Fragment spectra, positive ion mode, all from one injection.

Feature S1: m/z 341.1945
267.1585[100] [C15H23O4+ loss of C3H6O2] 209.1171[35] [C12H17O3+] 107.0855[22] [C8H11+] 125.0962[21] 95.0854[20] [C7H11+] 99.0441[20] [C5H7O2+] 125.0597[18] [C7H9O2+] 81.0699[18] [C6H9+] 123.0804[18] 97.0647[16] [C6H9O+] 149.0961[15] [C10H13O+] 153.0910[15] [C9H13O2+] 249.1481[14] [C15H21O3+ loss of C3H8O3] 135.1170[14] [C10H15+] 121.1013[14] 307.1895[14] 111.0804[13] [C7H11O+] 99.0803[13] [C6H11O+]
Annotation: Composition C18H29O6+; not identified further. Confidence 0.96. RT 230 s.

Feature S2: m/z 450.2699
245.1378[100] [C12H21O5+] 227.1275[79] [C12H19O4+] 189.1121[58] [C9H17O4+] 125.0961[54] 97.1011[33] [C7H13+] 415.2323[28] [C21H35O8+ loss of H2O + NH3] 171.1013[17] [C9H15O3+] 246.1412[15] 397.2217[12] [C21H33O7+ loss of 2 H2O + NH3] 228.1308[12] 107.0854[9] [C8H11+] 416.2356[8] 83.0855[8] [C6H11+] 190.1155[7] 135.0804[6] [C9H11O+] 126.0994[5] 153.0908[5] [C9H13O2+] 55.0546[5] [C4H7+]
Annotation: Ion formula probably C21H40NO9+. RT 231 s.

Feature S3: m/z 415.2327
125.0962[100] 97.1011[82] [C7H13+] 189.1122[68] [C9H17O4+] 227.1275[42] [C12H19O4+] 415.2327[34] [C21H35O8+ precursor] 83.0856[23] [C6H11+] 107.0855[21] [C8H11+] 55.0547[16] [C4H7+] 171.1014[13] [C9H15O3+] 126.0995[10] 135.0805[9] [C9H11O+] 67.0545[9] [C5H7+] 153.0909[9] [C9H13O2+] 397.2221[8] [C21H33O7+ loss of H2O] 190.1156[7] 98.1044[7] 228.1308[7] 69.0337[6] [C4H5O+]
Annotation: Composition C21H35O8+; not identified further. Confidence 0.94. RT 231 s.

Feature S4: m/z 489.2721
245.1378[100] [C12H21O5+] 227.1275[92] [C12H19O4+] 125.0962[52] 189.1121[46] [C9H17O4+] 335.1833[27] 163.1118[26] [C11H15O+] 121.1012[25] 97.1011[25] [C7H13+] 213.1116[20] [C11H17O4+] 471.2598[20] [C24H39O9+ loss of H2O] 107.0867[17] [C8H11+] 83.0855[16] [C6H11+] 231.1259[16] 246.1411[16] 93.0697[14] [C7H9+] 301.1636[14] [C15H25O6+] 299.1484[13] [C15H23O6+] 228.1317[13]
Annotation: Composition C24H41O10+; not identified further. Confidence 0.98. RT 233 s.

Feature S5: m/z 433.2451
245.1379[100] [C12H21O5+] 227.1275[99] [C12H19O4+] 125.0961[96] 189.1121[91] [C9H17O4+] 97.1011[61] [C7H13+] 415.2324[29] [C21H35O8+ loss of H2O] 171.1015[19] [C9H15O3+] 107.0854[18] [C8H11+] 83.0855[17] [C6H11+] 246.1413[16] 228.1308[15] 397.2218[13] [C21H33O7+ loss of 2 H2O] 135.0804[11] [C9H11O+] 55.0546[11] [C4H7+] 190.1156[9] 67.0545[9] [C5H7+] 416.2359[9] 153.0910[9] [C9H13O2+]
Annotation: Ion formula probably C21H37O9+. RT 233 s.

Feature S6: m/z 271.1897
59.0495[100] [C3H7O+] 93.0698[31] [C7H9+] 81.0700[15] [C6H9+] 95.0854[12] [C7H11+] 111.0803[12] [C7H11O+] 91.0541[9] [C7H7+] 69.0701[9] [C5H9+] 83.0856[9] [C6H11+] 97.1012[8] [C7H13+] 109.1011[8] [C8H13+] 107.0855[8] [C8H11+] 121.1013[6] 133.1028[6] 85.0648[6] [C5H9O+] 99.0805[6] [C6H11O+] 119.0856[5] [C9H11+] 139.0754[5] [C8H11O2+] 105.0709[5] [C8H9+]
Annotation: Likely formula C15H26O4 ([M+H]+, ion C15H27O4+). Confidence 0.92. RT 236 s.

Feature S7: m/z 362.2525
59.0495[100] [C3H7O+] 167.0702[99] [C9H11O3+] 95.0854[86] [C7H11+] 125.0960[69] 109.1011[64] [C8H13+] 107.0854[62] [C8H11+] 291.1947[57] [C18H27O3+ loss of H9NO3] 81.0699[55] [C6H9+] 99.0802[54] [C6H11O+] 193.1225[51] [C12H17O2+] 93.0698[50] [C7H9+] 67.0545[47] [C5H7+] 121.1026[46] 97.1011[43] [C7H13+] 123.0805[42] 71.0856[40] [C5H11+] 85.0647[39] [C5H9O+] 133.1012[39] [C10H13+]
Annotation: Composition C18H36NO6+; not identified further. Confidence 0.99. RT 237 s.

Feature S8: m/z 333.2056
333.2086[100] [C20H29O4+ precursor] 127.0753[34] [C7H11O2+] 189.1120[34] [C9H17O4+] 81.0698[17] [C6H9+] 125.0961[17] 167.0706[16] [C9H11O3+] 137.0599[16] [C8H9O2+] 109.0648[15] [C7H9O+] 107.0855[13] [C8H11+] 95.0853[13] [C7H11+] 85.0648[12] [C5H9O+] 99.0448[10] [C5H7O2+] 171.1017[9] [C9H15O3+] 99.0804[9] [C6H11O+] 93.0706[8] [C7H9+] 121.1025[8] 111.0816[7] [C7H11O+] 248.2041[7]
Annotation: The ion is best explained as C20H29O4+. RT 237 s.

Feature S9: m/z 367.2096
367.2088[100] [C18H32NaO6+ precursor] 99.0439[42] [C5H7O2+] 107.0855[19] [C8H11+] 95.0855[14] [C7H11+] 125.0976[14] 81.0699[14] [C6H9+] 93.0698[13] [C7H9+] 109.1012[13] [C8H13+] 139.1119[13] [C9H15O+] 123.0805[12] 71.0492[12] [C4H7O+] 205.1223[11] 111.0804[11] [C7H11O+] 223.1359[10] 109.0646[10] [C7H9O+] 147.1186[10] 99.0804[10] [C6H11O+] 119.0859[9] [C9H11+]
Annotation: Likely formula C18H32O6 ([M+Na]+, ion C18H32NaO6+). Another ion of the same compound would help confirm this. Confidence 0.90. RT 238 s.

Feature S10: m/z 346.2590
293.2099[100] [C18H29O3+ loss of 2 H2O + NH3] 157.1221[61] [C9H17O2+] 211.1325[49] 173.1173[38] [C9H17O3+] 141.0910[37] [C8H13O2+] 139.1118[36] [C9H15O+] 109.1011[36] [C8H13+] 95.0854[35] [C7H11+] 99.0802[34] [C6H11O+] 81.0699[33] [C6H9+] 193.1225[29] 311.2259[29] 71.0858[28] [C5H11+] 155.1066[28] [C9H15O2+] 123.0804[27] 97.1012[23] [C7H13+] 107.0855[23] [C8H11+] 294.2136[23]
Annotation: Likely formula C18H32O5 ([M+NH4]+, ion C18H36NO5+). Confidence 0.99. RT 239 s.

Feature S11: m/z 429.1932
133.0648[100] [C9H9O+] 125.0962[15] 99.0441[13] [C5H7O2+] 107.0855[9] [C8H11+] 123.0804[9] 134.0683[9] 93.0698[8] [C7H9+] 127.1118[8] [C8H15O+] 121.1013[8] 155.1064[7] [C9H15O2+] 95.0864[7] [C7H11+] 209.1170[7] [C12H17O3+] 183.1015[7] [C10H15O3+] 377.2749[6] 143.1069[6] [C8H15O2+] 127.0754[6] [C7H11O2+] 149.0961[6] [C10H13O+] 81.0698[6] [C6H9+]
Annotation: Composition C24H29O7+; not identified further. Confidence 0.93. RT 240 s.

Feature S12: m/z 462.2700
83.0492[100] [C5H7O+] 125.0961[74] 137.0961[56] [C9H13O+] 239.1270[53] [C13H19O4+] 227.1274[50] [C12H19O4+] 119.0855[50] [C9H11+] 107.0854[49] [C8H11+] 55.0547[42] [C4H7+] 59.0495[39] [C3H7O+] 95.0854[38] [C7H11+] 71.0493[38] [C4H7O+] 99.0439[34] [C5H7O2+] 257.1419[33] 109.1012[32] [C8H13+] 143.1068[32] [C8H15O2+] 97.1011[31] [C7H13+] 189.1122[30] [C9H17O4+] 427.2411[28]
Annotation: Likely formula C22H36O9 ([M+NH4]+, ion C22H40NO9+). Confidence 0.92. RT 240 s.

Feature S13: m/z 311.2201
293.2099[100] [C18H29O3+ loss of H2O] 125.0961[39] 71.0857[35] [C5H11+] 109.1011[33] [C8H13+] 163.1116[32] [C11H15O+] 95.0490[31] [C6H7O+] 99.0803[31] [C6H11O+] 97.1011[30] [C7H13+] 81.0699[30] [C6H9+] 95.0854[30] [C7H11+] 275.1996[30] [C18H27O2+ loss of 2 H2O] 107.0854[27] [C8H11+] 93.0697[27] [C7H9+] 83.0855[27] [C6H11+] 294.2135[25] 67.0545[25] [C5H7+] 139.1118[23] [C9H15O+] 151.1117[21] [C10H15O+]
Annotation: Composition C18H31O4+; not identified further. Confidence 1.00. RT 241 s.

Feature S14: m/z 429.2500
125.0961[100] 97.1011[76] [C7H13+] 139.1118[52] [C9H15O+] 121.1012[52] 189.1146[43] 203.1277[42] [C10H19O4+] 429.2486[41] [C22H37O8+ precursor] 81.0699[36] [C6H9+] 377.2691[36] 107.0854[35] [C8H11+] 93.0698[33] [C7H9+] 227.1275[27] [C12H19O4+] 99.0440[27] [C5H7O2+] 395.2817[22] 241.1427[22] [C13H21O4+] 55.0546[21] [C4H7+] 149.0961[21] [C10H13O+] 83.0855[21] [C6H11+]
Annotation: Composition C22H37O8+; not identified further. Confidence 0.98. RT 246 s.

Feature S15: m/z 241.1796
125.0961[100] 107.0855[62] [C8H11+] 71.0857[59] [C5H11+] 99.0803[48] [C6H11O+] 143.1066[17] [C8H15O2+ loss of C6H10O] 81.0699[14] [C6H9+] 95.0854[11] [C7H11+] 83.0491[10] [C5H7O+] 126.0996[10] 123.0802[10] 99.0440[10] [C5H7O2+] 97.0649[10] [C6H9O+] 141.0913[9] [C8H13O2+] 121.1012[9] 227.1310[9] 163.1115[9] [C11H15O+ loss of C3H10O2] 181.1591[8] [C12H21O+ loss of C2H4O2] 177.9558[8]
Annotation: Likely formula C14H24O3 ([M+H]+, ion C14H25O3+). Confidence 0.80. RT 246 s.

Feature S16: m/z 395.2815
125.0961[100] 127.1118[75] [C8H15O+] 107.0854[55] [C8H11+] 155.1066[42] [C9H15O2+] 209.1537[39] [C13H21O2+] 93.0698[38] [C7H9+] 109.1012[37] [C8H13+] 85.0647[37] [C5H9O+] 123.0804[36] 95.0854[34] [C7H11+] 377.2685[34] [C23H37O4+ loss of H2O] 99.0439[34] [C5H7O2+] 71.0493[34] [C4H7O+] 99.0804[33] [C6H11O+] 189.1276[33] [C13H17O+] 165.1274[32] [C11H17O+] 151.1118[31] [C10H15O+] 133.1014[29] [C10H13+]
Annotation: Composition C23H39O5+; not identified further. Confidence 0.98. RT 248 s.

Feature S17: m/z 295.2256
209.1170[100] [C12H17O3+ loss of C6H14] 95.0854[64] [C7H11+] 81.0699[47] [C6H9+] 121.1011[43] 93.0698[41] [C7H9+] 107.0854[40] [C8H11+] 277.2195[38] 67.0544[37] [C5H7+] 99.0802[35] [C6H11O+] 125.0960[34] 109.1012[34] [C8H13+] 123.0804[32] 127.1119[31] [C8H15O+] 71.0857[28] [C5H11+] 125.0598[28] [C7H9O2+] 119.0855[27] [C9H11+] 155.1066[25] [C9H15O2+] 226.9540[24]
Annotation: Composition C18H31O3+; not identified further. Confidence 1.00. RT 252 s.

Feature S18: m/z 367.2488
275.2001[100] [C18H27O2+ loss of C3H8O3] 95.0854[60] [C7H11+] 107.0854[58] [C8H11+] 99.0440[55] 125.0977[55] 81.0699[52] [C6H9+] 109.1011[50] [C8H13+] 93.0699[49] [C7H9+] 119.0856[46] [C9H11+] 149.0962[46] [C10H13O+] 99.0805[45] 123.0804[44] 367.2504[44] [C21H35O5+ precursor] 67.0545[38] [C5H7+] 133.1012[37] [C10H13+] 137.0962[36] [C9H13O+] 135.0807[35] [C9H11O+] 83.0855[35] [C6H11+]
Annotation: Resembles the [M+H-H2O]+ spectrum of FA 18:2;O3 (m/z 311.2217); the precursor differs by +C3H4O. That gives C21H35O5+. The scaffold is a hypothesis. RT 252 s.

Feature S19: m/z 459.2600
133.1011[100] [C10H13+] 253.1427[98] [C14H21O4+] 227.1273[98] [C12H19O4+] 151.1117[87] [C10H15O+] 125.0961[87] 109.1011[67] [C8H13+] 245.1414[59] 107.0854[58] [C8H11+] 99.0439[58] [C5H7O2+] 189.1122[57] [C9H17O4+] 271.1530[51] [C14H23O5+] 97.1020[47] [C7H13+] 93.0698[43] [C7H9+] 95.0855[42] [C7H11+] 81.0699[41] [C6H9+] 59.0495[41] [C3H7O+] 441.2488[36] [C23H37O8+ loss of H2O] 423.2376[35] [C23H35O7+ loss of 2 H2O]
Annotation: Composition C23H39O9+; not identified further. Confidence 0.96. RT 255 s.

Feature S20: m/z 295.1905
209.1172[100] [C12H17O3+ loss of C5H10O] 121.1012[30] 95.0854[29] [C7H11+] 127.1117[25] [C8H15O+] 125.0597[25] [C7H9O2+] 177.1637[22] [C13H21+] 81.0699[18] [C6H9+] 163.1116[17] [C11H15O+] 107.0855[17] [C8H11+] 295.1927[17] [C17H27O4+ precursor] 135.1168[16] [C10H15+] 210.1205[16] 93.0697[15] [C7H9+] 191.1066[14] [C12H15O2+] 99.0803[14] [C6H11O+] 71.0493[13] [C4H7O+] 109.1012[13] [C8H13+] 69.0701[12] [C5H9+]
Annotation: Composition C17H27O4+; not identified further. Confidence 0.98. RT 257 s.

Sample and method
Source: Homo sapiens
Acquired on: Q Exactive
Preparation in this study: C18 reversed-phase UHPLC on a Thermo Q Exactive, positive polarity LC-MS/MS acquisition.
Method: C18 RP-UHPLC, positive mode, Q Exactive
Material: feces
Data set: ONR HumanStudy
Tags: Sleep
